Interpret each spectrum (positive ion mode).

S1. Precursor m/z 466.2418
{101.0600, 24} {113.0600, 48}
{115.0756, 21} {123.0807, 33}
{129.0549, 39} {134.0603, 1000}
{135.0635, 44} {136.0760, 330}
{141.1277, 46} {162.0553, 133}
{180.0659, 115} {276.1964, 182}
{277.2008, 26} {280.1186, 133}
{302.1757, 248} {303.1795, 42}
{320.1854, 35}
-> C24H36NO8+; most likely C24H35NO8 as [M+H]+. No structure assigned. (p = 0.96). RT 5.6 min.
Peaks:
113.0600 C6H9O2+
134.0603 C8H8NO+
136.0760 C8H10NO+
141.1277 C9H17O+
162.0553 C9H8NO2+
180.0659 C9H10NO3+
276.1964 C17H26NO2+
280.1186 C14H18NO5+
302.1757 C18H24NO3+

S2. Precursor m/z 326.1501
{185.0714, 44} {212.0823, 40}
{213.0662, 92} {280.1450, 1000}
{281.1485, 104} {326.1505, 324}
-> C18H20N3O3+; most likely C18H19N3O3 as [M+H]+. No structure assigned. (p = 0.97). RT 6.7 min.
Peaks:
185.0714 C11H9N2O+
213.0662 C12H9N2O2+
280.1450 C17H18N3O+
326.1505 precursor
Chance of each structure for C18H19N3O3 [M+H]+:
CC(C)CC(NC(=O)c1cc2c(cn1)[nH]c1ccccc12)C(=O)O (0.09)
CCC(C)C(NC(=O)c1cc2c(cn1)[nH]c1ccccc12)C(=O)O (0.05)
none of these (0.86)

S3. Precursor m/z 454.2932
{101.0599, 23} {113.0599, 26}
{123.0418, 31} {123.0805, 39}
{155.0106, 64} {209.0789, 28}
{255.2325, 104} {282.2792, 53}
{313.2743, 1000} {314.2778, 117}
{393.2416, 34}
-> LPE 16:0, C21H44NO7P, [M+H]+; lysophosphatidylethanolamine by its class-specific fragments. The spectrum gives chain length, not branching or attachment site. RT 7.2 min.
Peaks:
155.0106 C3H8O5P+
255.2325 C16H31O2+
282.2792 C18H36NO+
313.2743 C19H37O3+

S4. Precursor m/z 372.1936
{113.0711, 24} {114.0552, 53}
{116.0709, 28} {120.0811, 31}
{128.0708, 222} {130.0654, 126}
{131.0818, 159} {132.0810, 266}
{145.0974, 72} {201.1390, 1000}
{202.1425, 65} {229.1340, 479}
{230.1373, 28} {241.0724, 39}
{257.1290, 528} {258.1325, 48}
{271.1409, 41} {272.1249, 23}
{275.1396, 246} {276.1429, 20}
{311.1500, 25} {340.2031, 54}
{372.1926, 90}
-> C20H26N3O4+; most likely C20H25N3O4 as [M+H]+. No structure assigned. Likely class: Carboxylic acids and derivatives. (p = 0.96). RT 2.8 min.
Peaks:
114.0552 C5H8NO2+
128.0708 C6H10NO2+
130.0654 C9H8N+
131.0818 C5H11N2O2+
132.0810 C9H10N+
145.0974 C6H13N2O2+
201.1390 C13H17N2+
229.1340 C14H17N2O+
257.1290 C15H17N2O2+
275.1396 C15H19N2O3+
372.1926 precursor

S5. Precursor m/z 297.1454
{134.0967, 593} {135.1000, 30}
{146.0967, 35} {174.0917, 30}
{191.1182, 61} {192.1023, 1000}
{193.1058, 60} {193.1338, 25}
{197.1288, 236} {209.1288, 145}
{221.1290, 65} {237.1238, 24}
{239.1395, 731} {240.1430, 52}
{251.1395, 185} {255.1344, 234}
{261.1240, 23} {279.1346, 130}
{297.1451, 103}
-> C14H21N2O5+; most likely C14H20N2O5 as [M+H]+. No structure assigned. Likely class: Carboxylic acids and derivatives. (p = 0.99). RT 2.6 min.
Peaks:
134.0967 C9H12N+
191.1182 C11H15N2O+
192.1023 C11H14NO2+
197.1288 C10H17N2O2+
209.1288 C11H17N2O2+
221.1290 C12H17N2O2+
239.1395 C12H19N2O3+
251.1395 C13H19N2O3+
255.1344 C12H19N2O4+
279.1346 C14H19N2O4+
297.1451 precursor
Chance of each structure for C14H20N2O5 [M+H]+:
CC(=O)NC(CCCCn1cccc1C(=O)CO)C(=O)O (in silico) (0.11)
CC(=O)NC(CCCCn1c(C=O)ccc1CO)C(=O)O (in silico) (0.03)
none of these (0.86)

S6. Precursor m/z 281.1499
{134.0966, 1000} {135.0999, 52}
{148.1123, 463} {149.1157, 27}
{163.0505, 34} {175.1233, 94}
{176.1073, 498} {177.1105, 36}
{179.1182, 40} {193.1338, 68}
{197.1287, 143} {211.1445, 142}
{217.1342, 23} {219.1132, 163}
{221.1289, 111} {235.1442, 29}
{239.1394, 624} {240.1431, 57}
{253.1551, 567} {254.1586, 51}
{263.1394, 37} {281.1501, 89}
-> C14H21N2O4+; most likely C14H20N2O4 as [M+H]+. No structure assigned. (p = 0.70). RT 3.4 min.
Peaks:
134.0966 C9H12N+
148.1123 C10H14N+
175.1233 C11H15N2+
176.1073 C11H14NO+
179.1182 C10H15N2O+
193.1338 C11H17N2O+
197.1287 C10H17N2O2+
211.1445 C11H19N2O2+
219.1132 C12H15N2O2+
221.1289 C12H17N2O2+
239.1394 C12H19N2O3+
253.1551 C13H21N2O3+
281.1501 precursor
Chance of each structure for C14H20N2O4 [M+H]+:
CC(=O)NC(CCCCn1c(C)ccc1C=O)C(=O)O (in silico) (0.14)
CC(=O)NC1C=CC(CCC(NC(C)=O)C(=O)O)C=C1 (0.09)
CC(=O)NC(CCCCn1cccc1C(C)=O)C(=O)O (in silico) (0.04)
none of these (0.73)

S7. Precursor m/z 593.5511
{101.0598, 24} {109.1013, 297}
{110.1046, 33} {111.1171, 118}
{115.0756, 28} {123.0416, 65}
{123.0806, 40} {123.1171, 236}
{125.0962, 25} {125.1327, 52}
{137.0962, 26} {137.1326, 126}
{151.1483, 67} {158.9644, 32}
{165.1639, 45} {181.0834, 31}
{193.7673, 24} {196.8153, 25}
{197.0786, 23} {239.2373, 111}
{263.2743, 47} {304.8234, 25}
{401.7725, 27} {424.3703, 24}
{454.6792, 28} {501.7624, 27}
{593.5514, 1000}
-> Ion formula C38H73O4+; adduct and structure open. (p = 0.99). RT 10.8 min.
Peaks:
101.0598 C5H9O2+
109.1013 C8H13+
111.1171 C8H15+
115.0756 C6H11O2+
123.0806 C8H11O+
123.1171 C9H15+
125.0962 C8H13O+
125.1327 C9H17+
137.0962 C9H13O+
137.1326 C10H17+
151.1483 C11H19+
165.1639 C12H21+
239.2373 C16H31O+
263.2743 C19H35+
593.5514 precursor

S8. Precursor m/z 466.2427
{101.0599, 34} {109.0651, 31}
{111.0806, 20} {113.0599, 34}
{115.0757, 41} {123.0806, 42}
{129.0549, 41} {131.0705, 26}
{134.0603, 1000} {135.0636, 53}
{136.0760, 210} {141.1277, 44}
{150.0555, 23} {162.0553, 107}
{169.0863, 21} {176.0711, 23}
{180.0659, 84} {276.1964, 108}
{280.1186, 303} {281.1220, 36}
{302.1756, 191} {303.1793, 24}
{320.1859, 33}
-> C24H36NO8+; most likely C24H35NO8 as [M+H]+. No structure assigned. (p = 0.96). RT 4.9 min.
Peaks:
115.0757 C6H11O2+
123.0806 C8H11O+
129.0549 C6H9O3+
134.0603 C8H8NO+
136.0760 C8H10NO+
141.1277 C9H17O+
162.0553 C9H8NO2+
180.0659 C9H10NO3+
276.1964 C17H26NO2+
280.1186 C14H18NO5+
302.1756 C18H24NO3+

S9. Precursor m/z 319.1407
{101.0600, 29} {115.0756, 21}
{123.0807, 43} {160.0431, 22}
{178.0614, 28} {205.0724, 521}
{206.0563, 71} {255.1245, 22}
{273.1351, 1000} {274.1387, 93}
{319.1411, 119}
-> C15H19N4O4+; most likely C15H18N4O4 as [M+H]+. No structure assigned. Likely class: Carboxylic acids and derivatives. (p = 0.97). RT 4.0 min.
Peaks:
123.0807 C8H11O+
205.0724 C9H9N4O2+
206.0563 C9H8N3O3+
273.1351 C14H17N4O2+
319.1411 precursor
Chance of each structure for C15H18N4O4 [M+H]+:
CCC(C)C(NC(=O)c1ccc2nc(C)[nH]c(=O)c2n1)C(=O)O (in silico) (0.15)
none of these (0.85)

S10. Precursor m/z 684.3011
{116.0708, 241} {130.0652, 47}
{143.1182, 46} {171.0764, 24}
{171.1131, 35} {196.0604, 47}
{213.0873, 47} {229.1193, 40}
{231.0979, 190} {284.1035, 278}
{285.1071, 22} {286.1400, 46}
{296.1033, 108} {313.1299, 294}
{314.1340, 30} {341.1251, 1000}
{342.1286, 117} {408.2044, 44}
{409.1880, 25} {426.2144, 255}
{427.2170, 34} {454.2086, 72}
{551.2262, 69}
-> C32H42N7O10+; most likely C32H41N7O10 as [M+H]+. No structure assigned. (p = 1.00). RT 3.5 min.
Peaks:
116.0708 C5H10NO2+
130.0652 C9H8N+
143.1182 C7H15N2O+
196.0604 C9H10NO4+
284.1035 C15H14N3O3+
296.1033 C16H14N3O3+
341.1251 C17H17N4O4+

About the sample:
Species: Streptomyces sp.
MS platform: Q Exactive
Preparation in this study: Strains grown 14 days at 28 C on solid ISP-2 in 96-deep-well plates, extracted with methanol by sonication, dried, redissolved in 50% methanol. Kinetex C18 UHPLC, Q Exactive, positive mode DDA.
Study design: Culture extracts of about 100 Streptomyces strains grown on ISP-2 agar medium were profiled by untargeted LC-MS/MS to expand public MS/MS data on actinomycete natural products. The design is a survey of many strains, with no treatment comparison.
Sample: time: 14 days; medium: ISP-2 agar; extract: methanol; material: culture extract; method: C18 reversed phase, positive mode DDA, Q Exactive
Dataset: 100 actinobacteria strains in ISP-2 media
